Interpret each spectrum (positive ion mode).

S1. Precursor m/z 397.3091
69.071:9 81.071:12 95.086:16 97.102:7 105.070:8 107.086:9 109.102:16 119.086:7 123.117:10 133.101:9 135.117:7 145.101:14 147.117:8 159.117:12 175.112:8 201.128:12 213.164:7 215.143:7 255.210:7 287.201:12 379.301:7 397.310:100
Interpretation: Ion formula probably C27H41O2+. (p = 0.53). Elutes at 5.8 min.
Annotated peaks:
397.310 = C27H41O2+ (precursor)
379.301 = C27H39O+ (H2O lost)
287.201 = C19H27O2+
215.143 = C15H19O+
213.164 = C16H21+
201.128 = C14H17O+
175.112 = C12H15O+
159.117 = C12H15+
147.117 = C11H15+
145.101 = C11H13+
135.117 = C10H15+
133.101 = C10H13+
123.117 = C9H15+
119.086 = C9H11+
109.102 = C8H13+
107.086 = C8H11+
105.070 = C8H9+
97.102 = C7H13+
95.086 = C7H11+
81.071 = C6H9+
69.071 = C5H9+

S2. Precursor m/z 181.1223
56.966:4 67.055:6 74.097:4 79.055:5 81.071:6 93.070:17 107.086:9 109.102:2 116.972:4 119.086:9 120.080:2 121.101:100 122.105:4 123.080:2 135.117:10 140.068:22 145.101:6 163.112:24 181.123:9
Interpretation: Ion formula C11H17O2+; adduct and structure open. (p = 1.00). Elutes at 5.8 min.
Annotated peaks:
181.123 = C11H17O2+ (precursor)
163.112 = C11H15O+ (H2O lost)
145.101 = C11H13+ (2 H2O lost)
135.117 = C10H15+ (CH2O2 lost)
121.101 = C9H13+ (C2H4O2 lost)
119.086 = C9H11+ (C2H6O2 lost)
107.086 = C8H11+ (C3H6O2 lost)
93.070 = C7H9+ (C4H8O2 lost)
81.071 = C6H9+
79.055 = C6H7+
67.055 = C5H7+

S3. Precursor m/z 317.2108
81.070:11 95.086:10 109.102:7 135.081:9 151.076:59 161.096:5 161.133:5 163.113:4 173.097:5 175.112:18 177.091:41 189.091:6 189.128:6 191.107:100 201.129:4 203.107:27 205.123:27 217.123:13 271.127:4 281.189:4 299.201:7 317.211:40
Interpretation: Ion formula C20H29O3+; adduct and structure open. (p = 1.00). Elutes at 5.9 min.
Annotated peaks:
317.211 = C20H29O3+ (precursor)
299.201 = C20H27O2+ (H2O lost)
217.123 = C14H17O2+
205.123 = C13H17O2+
203.107 = C13H15O2+
191.107 = C12H15O2+
189.128 = C13H17O+
189.091 = C12H13O2+
177.091 = C11H13O2+
175.112 = C12H15O+
173.097 = C12H13O+
163.113 = C11H15O+
161.133 = C12H17+
161.096 = C11H13O+
151.076 = C9H11O2+
135.081 = C9H11O+
109.102 = C8H13+
95.086 = C7H11+
81.070 = C6H9+

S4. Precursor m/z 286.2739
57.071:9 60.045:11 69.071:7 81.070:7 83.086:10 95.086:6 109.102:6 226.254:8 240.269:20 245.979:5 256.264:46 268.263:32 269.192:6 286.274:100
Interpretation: C17H36NO2+; most likely C17H35NO2 as [M+H]+. No structure assigned. (p = 0.83). Elutes at 5.9 min.
Chance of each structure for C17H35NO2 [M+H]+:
3-dehydro-15-methylhexadecasphinganine, CC(C)CCCCCCCCCCCC(=O)C(N)CO 0.15
2-amino-1-hydroxyheptadecan-3-one, CCCCCCCCCCCCCCC(=O)C(N)CO 0.07
other 0.78
Annotated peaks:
286.274 = C17H36NO2+ (precursor)
268.263 = C17H34NO+ (H2O lost)
256.264 = C16H34NO+ (CH2O lost)
240.269 = C16H34N+ (CH2O2 lost)
226.254 = C15H32N+ (C2H4O2 lost)
109.102 = C8H13+
95.086 = C7H11+
83.086 = C6H11+
81.070 = C6H9+
69.071 = C5H9+
60.045 = C2H6NO+
57.071 = C4H9+

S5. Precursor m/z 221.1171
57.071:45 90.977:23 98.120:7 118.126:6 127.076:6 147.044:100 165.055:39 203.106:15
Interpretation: C13H17O3+; most likely C13H16O3 as [M+H]+. No structure assigned. (p = 0.98). Elutes at 6.0 min.
Chance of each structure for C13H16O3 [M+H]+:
3-(3-tert-butyl-4-hydroxyphenyl)prop-2-enoic acid, CC(C)(C)c1cc(C=CC(=O)O)ccc1O 0.47
3-(4-butoxyphenyl)prop-2-enoic acid, CCCCOc1ccc(C=CC(=O)O)cc1 0.06
3-(5-tert-butyl-2-hydroxyphenyl)prop-2-enoic acid, CC(C)(C)c1ccc(O)c(C=CC(=O)O)c1 0.05
3-[4-(2-methylpropoxy)phenyl]prop-2-enoic acid, CC(C)COc1ccc(C=CC(=O)O)cc1 0.04
other 0.38
Annotated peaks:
165.055 = C9H9O3+ (C4H8 lost)
147.044 = C9H7O2+ (C4H10O lost)
127.076 = C7H11O2+ (C6H6O lost)
57.071 = C4H9+

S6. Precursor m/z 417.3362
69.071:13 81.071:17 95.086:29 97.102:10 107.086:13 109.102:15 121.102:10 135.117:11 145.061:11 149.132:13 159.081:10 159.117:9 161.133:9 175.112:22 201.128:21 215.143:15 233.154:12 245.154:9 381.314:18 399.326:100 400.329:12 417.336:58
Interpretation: Level 3: related to the [M+H-H2O]+ ion of cholestan-6-oxo-3,5-diol (LMST01010126), CC(C)CCCC(C)C1CCC2C3CC(=O)C4(O)CC(O)CCC4(C)C3CCC12C, with +O (+15.9949 Da). That gives C27H45O3+. The scaffold is a hypothesis. Elutes at 6.0 min.
Annotated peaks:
417.336 = C27H45O3+ (precursor)
399.326 = C27H43O2+ (H2O lost)
215.143 = C15H19O+
201.128 = C14H17O+
175.112 = C12H15O+
161.133 = C12H17+
159.117 = C12H15+
159.081 = C11H11O+
149.132 = C11H17+
135.117 = C10H15+
121.102 = C9H13+
109.102 = C8H13+
107.086 = C8H11+
97.102 = C7H13+
95.086 = C7H11+
81.071 = C6H9+
69.071 = C5H9+

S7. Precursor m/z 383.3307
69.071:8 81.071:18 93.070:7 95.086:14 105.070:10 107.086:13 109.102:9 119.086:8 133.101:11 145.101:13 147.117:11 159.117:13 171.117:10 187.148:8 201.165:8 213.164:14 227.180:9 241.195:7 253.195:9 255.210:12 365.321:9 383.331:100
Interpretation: Ion formula C27H43O+; adduct and structure open. (p = 1.00). Elutes at 6.0 min.
Chance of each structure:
7-dehydrodesmosterol, CC(C)=CCCC(C)C1CCC2C3=CC=C4CC(O)CCC4(C)C3CCC21C as [M+H]+ 0.25
cholest-5-ene-3beta,7alpha,26-triol, CC(CO)CCCC(C)C1CCC2C3C(O)C=C4CC(O)CCC4(C)C3CCC12C as [M+H-2H2O]+ 0.08
24,26-dihydroxycholesterol, CC(CO)C(O)CCC(C)C1CCC2C3CC=C4CC(O)CCC4(C)C3CCC12C as [M+H-2H2O]+ 0.03
other 0.64
Annotated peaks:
383.331 = C27H43O+ (precursor)
365.321 = C27H41+ (H2O lost)
255.210 = C19H27+
253.195 = C19H25+
241.195 = C18H25+
227.180 = C17H23+
213.164 = C16H21+
201.165 = C15H21+
187.148 = C14H19+
171.117 = C13H15+
159.117 = C12H15+
147.117 = C11H15+
145.101 = C11H13+
133.101 = C10H13+
119.086 = C9H11+
109.102 = C8H13+
107.086 = C8H11+
105.070 = C8H9+
95.086 = C7H11+
93.070 = C7H9+
81.071 = C6H9+
69.071 = C5H9+

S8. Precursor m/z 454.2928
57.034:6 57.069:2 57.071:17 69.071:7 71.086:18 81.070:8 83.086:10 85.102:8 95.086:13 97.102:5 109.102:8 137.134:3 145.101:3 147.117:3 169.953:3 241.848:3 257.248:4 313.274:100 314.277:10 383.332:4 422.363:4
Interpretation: [M+H]+ of LPE 16:0, C21H44NO7P (rule-based lipid annotation). Elutes at 6.1 min.
Annotated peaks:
313.274 = C19H37O3+
257.248 = C16H33O2+
109.102 = C8H13+
97.102 = C7H13+
95.086 = C7H11+
85.102 = C6H13+
83.086 = C6H11+
81.070 = C6H9+
71.086 = C5H11+
69.071 = C5H9+
57.071 = C4H9+
57.034 = C3H5O+

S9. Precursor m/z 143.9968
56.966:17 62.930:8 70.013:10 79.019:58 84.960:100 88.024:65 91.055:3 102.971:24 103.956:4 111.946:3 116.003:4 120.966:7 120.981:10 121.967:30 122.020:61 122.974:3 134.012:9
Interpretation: No confident match or formula. Elutes at 6.1 min.

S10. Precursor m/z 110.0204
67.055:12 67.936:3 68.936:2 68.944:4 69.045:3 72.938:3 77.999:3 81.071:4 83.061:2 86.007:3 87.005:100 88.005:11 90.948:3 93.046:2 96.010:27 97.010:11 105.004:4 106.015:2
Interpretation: Unknown. Elutes at 6.1 min.

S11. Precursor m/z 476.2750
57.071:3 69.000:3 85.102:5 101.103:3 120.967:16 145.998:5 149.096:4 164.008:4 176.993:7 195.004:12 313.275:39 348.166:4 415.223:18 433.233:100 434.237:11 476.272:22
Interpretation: LPE 16:0, C21H44NO7P, [M+Na]+ (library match). Branching and the place of the chain on the backbone are not determined. Elutes at 6.2 min.
Annotated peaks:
476.272 = C21H44NNaO7P+ (precursor)
433.233 = C19H39NaO7P+ (C2H5N lost)
415.223 = C19H37NaO6P+ (C2H7NO lost)
313.275 = C19H37O3+
195.004 = C3H9NaO6P+
176.993 = C3H7NaO5P+
164.008 = C2H8NNaO4P+
145.998 = C2H6NNaO3P+
85.102 = C6H13+

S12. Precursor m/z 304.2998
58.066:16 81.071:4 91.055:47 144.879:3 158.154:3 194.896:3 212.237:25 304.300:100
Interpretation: Benzododecinium, CCCCCCCCCCCC[N+](C)(C)Cc1ccccc1 or a close isomer (C21H38N, [M]+). (p = 0.96). Elutes at 6.2 min.
Chance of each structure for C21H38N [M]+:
Benzododecinium, CCCCCCCCCCCC[N+](C)(C)Cc1ccccc1 0.96
other 0.04
Annotated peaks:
304.300 = C21H38N+ (precursor)
212.237 = C14H30N+ (C7H8 lost)
91.055 = C7H7+
81.071 = C6H9+
58.066 = C3H8N+

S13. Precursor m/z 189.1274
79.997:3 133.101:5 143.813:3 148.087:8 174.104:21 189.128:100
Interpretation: Ion formula C13H17O+; adduct and structure open. (p = 0.94). Elutes at 6.2 min.
Annotated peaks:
189.128 = C13H17O+ (precursor)
174.104 = C12H14O+•
133.101 = C10H13+ (C3H4O lost)

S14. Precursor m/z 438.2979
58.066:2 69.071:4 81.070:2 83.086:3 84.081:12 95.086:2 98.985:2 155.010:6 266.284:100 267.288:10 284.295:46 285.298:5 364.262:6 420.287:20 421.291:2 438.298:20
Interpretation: [M+H]+ of LPE O-16:1, C21H44NO6P; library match, given at the level the spectrum supports. Elutes at 6.3 min.
Annotated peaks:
438.298 = C21H45NO6P+ (precursor)
420.287 = C21H43NO5P+ (H2O lost)
364.262 = C18H39NO4P+ (C3H6O2 lost)
284.295 = C18H38NO+
266.284 = C18H36N+
155.010 = C3H8O5P+
98.985 = H4O4P+
95.086 = C7H11+
84.081 = C5H10N+
83.086 = C6H11+
81.070 = C6H9+

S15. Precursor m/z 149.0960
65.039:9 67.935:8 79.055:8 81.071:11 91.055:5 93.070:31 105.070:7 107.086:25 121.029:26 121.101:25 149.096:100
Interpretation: Ion formula C10H13O+; adduct and structure open. (p = 1.00). Elutes at 6.4 min.
Annotated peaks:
149.096 = C10H13O+ (precursor)
121.101 = C9H13+ (CO lost)
107.086 = C8H11+ (C2H2O lost)
105.070 = C8H9+ (C2H4O lost)
93.070 = C7H9+ (C3H4O lost)
91.055 = C7H7+ (C3H6O lost)
81.071 = C6H9+ (C4H4O lost)
79.055 = C6H7+ (C4H6O lost)
65.039 = C5H5+ (C5H8O lost)

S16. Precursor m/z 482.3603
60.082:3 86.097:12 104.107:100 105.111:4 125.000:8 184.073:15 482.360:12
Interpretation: C24H52NO6P, seen as [M+H]+: LPC O-16:0. The spectrum gives chain length, not branching or attachment site. Elutes at 6.4 min.
Annotated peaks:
482.360 = C24H53NO6P+ (precursor)
184.073 = C5H15NO4P+
125.000 = C2H6O4P+
104.107 = C5H14NO+
86.097 = C5H12N+
60.082 = C3H10N+

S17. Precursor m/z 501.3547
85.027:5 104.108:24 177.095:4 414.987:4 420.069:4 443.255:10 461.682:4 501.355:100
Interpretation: Unknown. Elutes at 6.4 min.

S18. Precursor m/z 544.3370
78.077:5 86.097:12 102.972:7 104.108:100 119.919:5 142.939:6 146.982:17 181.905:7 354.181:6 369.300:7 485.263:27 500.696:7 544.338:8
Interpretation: C26H52NNaO7P+; most likely C26H52NO7P as [M+Na]+. No structure assigned. (p = 0.95). Elutes at 6.4 min.
Annotated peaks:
544.338 = C26H52NNaO7P+ (precursor)
369.300 = C22H41O4+
354.181 = C16H30NNaO4P+
146.982 = C2H5NaO4P+
104.108 = C5H14NO+
86.097 = C5H12N+

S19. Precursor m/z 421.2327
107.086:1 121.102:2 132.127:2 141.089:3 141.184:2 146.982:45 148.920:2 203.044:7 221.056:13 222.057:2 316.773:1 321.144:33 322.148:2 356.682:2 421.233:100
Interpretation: C18H39NaO7P+; most likely C18H39O7P as [M+Na]+. No structure assigned. (p = 0.99). Elutes at 6.5 min.
Chance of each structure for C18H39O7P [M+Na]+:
Tri(butoxyethyl)phosphate, CCCCOCCOP(=O)(OCCOCCCC)OCCOCCCC 0.17
other 0.83
Annotated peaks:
421.233 = C18H39NaO7P+ (precursor)
321.144 = C12H27NaO6P+
221.056 = C6H15NaO5P+
203.044 = C6H13NaO4P+
146.982 = C2H5NaO4P+
141.089 = C6H14NaO2+

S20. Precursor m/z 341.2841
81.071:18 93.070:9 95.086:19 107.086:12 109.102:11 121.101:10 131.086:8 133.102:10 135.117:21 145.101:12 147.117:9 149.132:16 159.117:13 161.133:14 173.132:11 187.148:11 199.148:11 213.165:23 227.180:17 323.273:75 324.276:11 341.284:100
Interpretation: Ion formula C24H37O+; adduct and structure open. (p = 1.00). Elutes at 6.6 min.
Chance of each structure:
CC(CCC=O)C1CCC2C3CCC4CC(O)CCC4(C)C3=CCC12C as [M+H-H2O]+ 0.04
CC(=O)CCCC1CCC2C3CC=C4CC(O)CCC4(C)C3CCC12C as [M+H-H2O]+ 0.03
Lithocholic acid, CC(CCC(=O)O)C1CCC2C3CCC4CC(O)CCC4(C)C3CCC12C as [M+H-2H2O]+ 0.03
other 0.90
Annotated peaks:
341.284 = C24H37O+ (precursor)
323.273 = C24H35+ (H2O lost)
227.180 = C17H23+
213.165 = C16H21+
199.148 = C15H19+
187.148 = C14H19+
173.132 = C13H17+
161.133 = C12H17+
159.117 = C12H15+
149.132 = C11H17+
147.117 = C11H15+
145.101 = C11H13+
135.117 = C10H15+
133.102 = C10H13+
131.086 = C10H11+
121.101 = C9H13+
109.102 = C8H13+
107.086 = C8H11+
95.086 = C7H11+
93.070 = C7H9+
81.071 = C6H9+

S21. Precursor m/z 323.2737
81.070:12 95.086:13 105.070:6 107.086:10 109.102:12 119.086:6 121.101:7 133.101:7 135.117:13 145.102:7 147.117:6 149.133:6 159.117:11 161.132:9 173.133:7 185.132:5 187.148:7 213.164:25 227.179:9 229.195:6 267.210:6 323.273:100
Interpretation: Ion formula C24H35+; adduct and structure open. (p = 0.94). Elutes at 6.6 min.
Annotated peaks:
323.273 = C24H35+ (precursor)
229.195 = C17H25+ (C7H10 lost)
227.179 = C17H23+ (C7H12 lost)
213.164 = C16H21+
187.148 = C14H19+
185.132 = C14H17+
173.133 = C13H17+
161.132 = C12H17+
159.117 = C12H15+
149.133 = C11H17+
147.117 = C11H15+
145.102 = C11H13+
135.117 = C10H15+
133.101 = C10H13+
121.101 = C9H13+
119.086 = C9H11+
109.102 = C8H13+
107.086 = C8H11+
105.070 = C8H9+
95.086 = C7H11+
81.070 = C6H9+

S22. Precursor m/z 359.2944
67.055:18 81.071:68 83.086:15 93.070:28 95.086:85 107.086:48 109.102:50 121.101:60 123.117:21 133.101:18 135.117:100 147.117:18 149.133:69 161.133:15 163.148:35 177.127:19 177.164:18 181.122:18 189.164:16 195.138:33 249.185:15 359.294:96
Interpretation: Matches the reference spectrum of Lithocholic acid. Formula C24H40O3, ion [M+H-H2O]+, structure CC(CCC(=O)O)C1CCC2C3CCC4CC(O)CCC4(C)C3CCC12C. Elutes at 6.6 min.
Annotated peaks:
359.294 = C24H39O2+ (precursor)
249.185 = C16H25O2+
195.138 = C12H19O2+
189.164 = C14H21+
181.122 = C11H17O2+
177.164 = C13H21+
177.127 = C12H17O+
163.148 = C12H19+
161.133 = C12H17+
149.133 = C11H17+
147.117 = C11H15+
135.117 = C10H15+
133.101 = C10H13+
123.117 = C9H15+
121.101 = C9H13+
109.102 = C8H13+
107.086 = C8H11+
95.086 = C7H11+
93.070 = C7H9+
83.086 = C6H11+
81.071 = C6H9+
67.055 = C5H7+

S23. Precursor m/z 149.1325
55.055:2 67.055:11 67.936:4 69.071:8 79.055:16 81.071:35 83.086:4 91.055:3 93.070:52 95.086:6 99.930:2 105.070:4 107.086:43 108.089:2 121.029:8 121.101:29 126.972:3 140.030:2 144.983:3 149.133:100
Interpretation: Ion formula C11H17+; adduct and structure open. (p = 1.00). Elutes at 6.6 min.
Annotated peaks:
149.133 = C11H17+ (precursor)
121.101 = C9H13+ (C2H4 lost)
107.086 = C8H11+ (C3H6 lost)
105.070 = C8H9+ (C3H8 lost)
95.086 = C7H11+ (C4H6 lost)
93.070 = C7H9+ (C4H8 lost)
91.055 = C7H7+ (C4H10 lost)
83.086 = C6H11+ (C5H6 lost)
81.071 = C6H9+ (C5H8 lost)
79.055 = C6H7+ (C5H10 lost)
69.071 = C5H9+ (C6H8 lost)
67.055 = C5H7+ (C6H10 lost)

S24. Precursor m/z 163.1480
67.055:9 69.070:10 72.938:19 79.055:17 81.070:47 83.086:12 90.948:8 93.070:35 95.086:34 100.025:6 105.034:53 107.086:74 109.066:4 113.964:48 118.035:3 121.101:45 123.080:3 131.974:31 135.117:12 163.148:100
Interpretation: Ion formula C12H19+; adduct and structure open. (p = 0.99). Elutes at 6.6 min.
Annotated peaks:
163.148 = C12H19+ (precursor)
135.117 = C10H15+ (C2H4 lost)
121.101 = C9H13+ (C3H6 lost)
107.086 = C8H11+ (C4H8 lost)
95.086 = C7H11+ (C5H8 lost)
93.070 = C7H9+ (C5H10 lost)
83.086 = C6H11+ (C6H8 lost)
81.070 = C6H9+ (C6H10 lost)
79.055 = C6H7+ (C6H12 lost)
69.070 = C5H9+ (C7H10 lost)
67.055 = C5H7+ (C7H12 lost)

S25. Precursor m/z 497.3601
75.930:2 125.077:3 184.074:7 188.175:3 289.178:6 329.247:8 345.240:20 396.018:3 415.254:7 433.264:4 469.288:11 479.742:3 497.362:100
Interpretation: No confident match or formula. Elutes at 6.6 min.

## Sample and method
Source: Rattus norvegicus
Mass spectrometer: Q Exactive
Method: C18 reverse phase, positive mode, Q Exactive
Sleep: sleep deprivation
Latitude and longitude as deposited: 42.06 N, 87.67 W
Material: feces
Time: time point 4
Strain: Sprague Dawley
Treatment: control diet
Extract: methanol-water methanol-water (1:1)
Data set: ONR Primary - Stool and Plasma
